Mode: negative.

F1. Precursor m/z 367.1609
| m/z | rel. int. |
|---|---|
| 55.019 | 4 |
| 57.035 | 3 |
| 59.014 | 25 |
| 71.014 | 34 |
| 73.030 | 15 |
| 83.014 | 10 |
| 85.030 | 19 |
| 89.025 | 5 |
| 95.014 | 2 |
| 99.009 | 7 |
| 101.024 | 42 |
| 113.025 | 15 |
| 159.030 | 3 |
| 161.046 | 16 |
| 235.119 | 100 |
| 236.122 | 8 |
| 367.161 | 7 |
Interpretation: Peaks explained: 235.119 C10H19O6-, 101.024 C4H5O3-. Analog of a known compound (CCCOC1OC(CO)C(O)C(O)C1OC1OCC(O)C(O)C1O); mass difference +14.0157, +CH2. Ion C15H27O10-, neutral C15H28O10. Suggests one more CH2 (methylated form or homolog). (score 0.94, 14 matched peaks). CE 27.5.

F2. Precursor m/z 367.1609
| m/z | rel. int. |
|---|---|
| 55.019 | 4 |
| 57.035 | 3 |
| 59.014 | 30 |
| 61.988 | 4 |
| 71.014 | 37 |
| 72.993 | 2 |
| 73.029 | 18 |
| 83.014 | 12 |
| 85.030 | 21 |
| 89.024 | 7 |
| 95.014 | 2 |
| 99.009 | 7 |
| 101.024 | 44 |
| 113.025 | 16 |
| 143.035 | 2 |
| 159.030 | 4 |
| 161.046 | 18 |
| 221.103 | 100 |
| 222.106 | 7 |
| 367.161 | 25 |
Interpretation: Peaks explained: 221.103 C9H17O6-, 101.024 C4H5O3-. The ion is C15H27O10-. Likely class: Organooxygen compounds. Confidence 1.00. CE 27.5.

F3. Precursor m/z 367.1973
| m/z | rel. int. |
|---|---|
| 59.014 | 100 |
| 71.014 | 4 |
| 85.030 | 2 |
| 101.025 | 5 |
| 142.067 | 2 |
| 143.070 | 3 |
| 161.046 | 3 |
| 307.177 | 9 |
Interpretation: Fragments: 307.177 C14H27O7-, 101.025 C4H5O3-, 71.014 C3H3O2-, 59.014 C2H3O2-. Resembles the [M+HCOO]- spectrum of 2-(hydroxymethyl)-6-(3-hydroxy-6-methylheptoxy)oxane-3,4,5-triol (CC(C)CCC(O)CCOC1OC(CO)C(O)C(O)C1O, m/z 353.1817); the precursor differs by +CH2. That gives C15H30O7 ([M+HCOO]-). Probably one more CH2 (methylated form or homolog); the site is not known. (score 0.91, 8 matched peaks). CE 27.5.

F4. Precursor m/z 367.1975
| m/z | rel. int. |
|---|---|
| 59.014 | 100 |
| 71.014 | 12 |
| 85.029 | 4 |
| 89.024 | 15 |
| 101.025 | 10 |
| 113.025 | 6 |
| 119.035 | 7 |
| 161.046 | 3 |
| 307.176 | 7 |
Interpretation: Assigned ions: 101.025 C4H5O3-, 71.014 C3H3O2-, 59.014 C2H3O2-. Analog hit: 2-(hydroxymethyl)-6-(3-hydroxy-6-methylheptoxy)oxane-3,4,5-triol | CC(C)CCC(O)CCOC1OC(CO)C(O)C(O)C1O | [M+HCOO]- | delta +14.0157 | +CH2. So [M+HCOO]- of C15H30O7. Suggests one more CH2 (methylated form or homolog). The formula is firmer than the structure. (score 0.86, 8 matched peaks). CE 27.5.

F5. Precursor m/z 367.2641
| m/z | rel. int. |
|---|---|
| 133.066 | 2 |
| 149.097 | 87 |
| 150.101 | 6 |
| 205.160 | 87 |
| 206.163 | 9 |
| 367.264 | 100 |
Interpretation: Fragment formulas: 205.160 C14H21O-, 149.097 C10H13O-. The ion is C25H35O2-. Likely class: Benzene and substituted derivatives. Confidence 1.00. CE 27.5.

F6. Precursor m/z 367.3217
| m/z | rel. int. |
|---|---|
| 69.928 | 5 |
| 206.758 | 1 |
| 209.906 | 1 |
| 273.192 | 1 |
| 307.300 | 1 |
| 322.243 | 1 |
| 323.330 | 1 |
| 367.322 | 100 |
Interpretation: No confident match or formula. CE 27.5.

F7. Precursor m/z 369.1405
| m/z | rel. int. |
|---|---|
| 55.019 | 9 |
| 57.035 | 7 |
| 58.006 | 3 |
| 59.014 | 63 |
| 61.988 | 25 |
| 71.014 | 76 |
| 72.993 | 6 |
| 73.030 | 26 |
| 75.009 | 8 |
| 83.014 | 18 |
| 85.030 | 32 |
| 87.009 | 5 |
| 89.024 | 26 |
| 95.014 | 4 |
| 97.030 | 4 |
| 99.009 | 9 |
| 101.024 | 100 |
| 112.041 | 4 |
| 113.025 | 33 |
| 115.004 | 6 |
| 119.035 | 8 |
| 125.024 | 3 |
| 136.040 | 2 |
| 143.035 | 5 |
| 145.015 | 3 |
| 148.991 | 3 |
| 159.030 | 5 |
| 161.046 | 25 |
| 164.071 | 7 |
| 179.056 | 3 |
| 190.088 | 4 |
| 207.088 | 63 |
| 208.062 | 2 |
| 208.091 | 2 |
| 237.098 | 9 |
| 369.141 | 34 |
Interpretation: Fragment formulas: 207.088 C8H15O6-, 113.025 C5H5O3-, 101.024 C4H5O3-, 85.030 C4H5O2-, 71.014 C3H3O2-, 59.014 C2H3O2-. The ion is C14H25O11-. Confidence 1.00. CE 27.5.

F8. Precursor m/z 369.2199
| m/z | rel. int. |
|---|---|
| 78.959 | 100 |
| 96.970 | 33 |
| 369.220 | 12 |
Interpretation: Fragments: 96.970 H2O4P-, 78.959 O3P-. Likely formula C20H35O4P ([M-H]-, ion C20H34O4P-). Likely class: Prenol lipids. Confidence 0.98. CE 27.5.
Chance of each structure for C20H35O4P [M-H]-: CC(C)=CCCC(C)=CCCC(C)=CCCC(C)=CCOP(=O)(O)O, p=0.25 | C=C1CCC2C(C)(C)CCCC2(C)C1CCC(C)=CCOP(=O)(O)O (in silico), p=0.03 | other, p=0.72

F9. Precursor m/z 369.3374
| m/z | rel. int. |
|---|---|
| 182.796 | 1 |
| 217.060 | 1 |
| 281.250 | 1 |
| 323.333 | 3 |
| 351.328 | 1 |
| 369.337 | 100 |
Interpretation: Peaks explained: 351.328 C23H43O2-, 323.333 C22H43O-, 281.250 C18H33O2-. The ion is C23H45O3-. Likely class: Fatty Acyls. Confidence 0.99. CE 27.5.

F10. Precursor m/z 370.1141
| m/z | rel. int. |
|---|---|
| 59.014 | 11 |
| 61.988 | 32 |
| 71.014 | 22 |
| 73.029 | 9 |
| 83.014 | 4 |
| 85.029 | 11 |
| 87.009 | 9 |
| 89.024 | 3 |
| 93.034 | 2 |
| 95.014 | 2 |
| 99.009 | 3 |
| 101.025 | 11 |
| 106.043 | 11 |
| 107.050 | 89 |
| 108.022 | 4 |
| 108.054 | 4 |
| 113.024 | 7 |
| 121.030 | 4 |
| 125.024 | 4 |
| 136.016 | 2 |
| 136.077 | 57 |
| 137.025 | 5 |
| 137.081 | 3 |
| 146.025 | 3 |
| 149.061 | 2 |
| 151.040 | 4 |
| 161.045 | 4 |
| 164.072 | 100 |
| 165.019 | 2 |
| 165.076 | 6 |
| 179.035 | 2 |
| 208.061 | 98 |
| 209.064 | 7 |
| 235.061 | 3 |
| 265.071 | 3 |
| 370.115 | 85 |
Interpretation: Fragment formulas: 208.061 C10H10NO4-, 164.072 C9H10NO2-, 136.077 C8H10NO-, 107.050 C7H7O-, 71.014 C3H3O2-, 59.014 C2H3O2-. The ion is C16H20NO9-. Confidence 0.99. CE 27.5.

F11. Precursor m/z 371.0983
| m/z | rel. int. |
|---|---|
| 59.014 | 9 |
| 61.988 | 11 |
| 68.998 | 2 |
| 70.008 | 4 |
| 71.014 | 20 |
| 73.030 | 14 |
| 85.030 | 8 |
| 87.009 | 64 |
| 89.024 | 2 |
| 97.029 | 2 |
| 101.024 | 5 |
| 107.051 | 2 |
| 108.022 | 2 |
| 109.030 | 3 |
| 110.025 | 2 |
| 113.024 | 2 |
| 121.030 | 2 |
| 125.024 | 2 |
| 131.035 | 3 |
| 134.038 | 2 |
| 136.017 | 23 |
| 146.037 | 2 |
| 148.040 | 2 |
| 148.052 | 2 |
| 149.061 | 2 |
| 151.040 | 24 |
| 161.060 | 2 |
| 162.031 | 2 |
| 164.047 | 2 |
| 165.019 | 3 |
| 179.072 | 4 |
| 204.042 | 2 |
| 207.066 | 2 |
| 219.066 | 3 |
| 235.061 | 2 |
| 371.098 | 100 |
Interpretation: Peaks explained: 151.040 C8H7O3-, 87.009 C3H3O3-, 73.030 C3H5O2-, 71.014 C3H3O2-. The ion is C16H19O10-. Confidence 1.00. CE 27.5.

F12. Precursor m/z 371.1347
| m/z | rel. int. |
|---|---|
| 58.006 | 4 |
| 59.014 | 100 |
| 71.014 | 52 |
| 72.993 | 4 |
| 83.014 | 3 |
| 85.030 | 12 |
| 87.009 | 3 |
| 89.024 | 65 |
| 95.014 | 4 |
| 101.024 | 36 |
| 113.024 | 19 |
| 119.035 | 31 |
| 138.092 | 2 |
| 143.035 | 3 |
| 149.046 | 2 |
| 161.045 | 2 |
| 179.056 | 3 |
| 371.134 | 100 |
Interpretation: Fragment formulas: 89.024 C3H5O3-, 71.014 C3H3O2-, 59.014 C2H3O2-. Likely formula C17H24O9 ([M-H]-, ion C17H23O9-). Confidence 0.99. CE 27.5.

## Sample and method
Organism listed for the study: Laurus nobilis
MS platform: Q Exactive
Study: Reference metabolome of Laurus nobilis, several tissues, redundant spectra removed
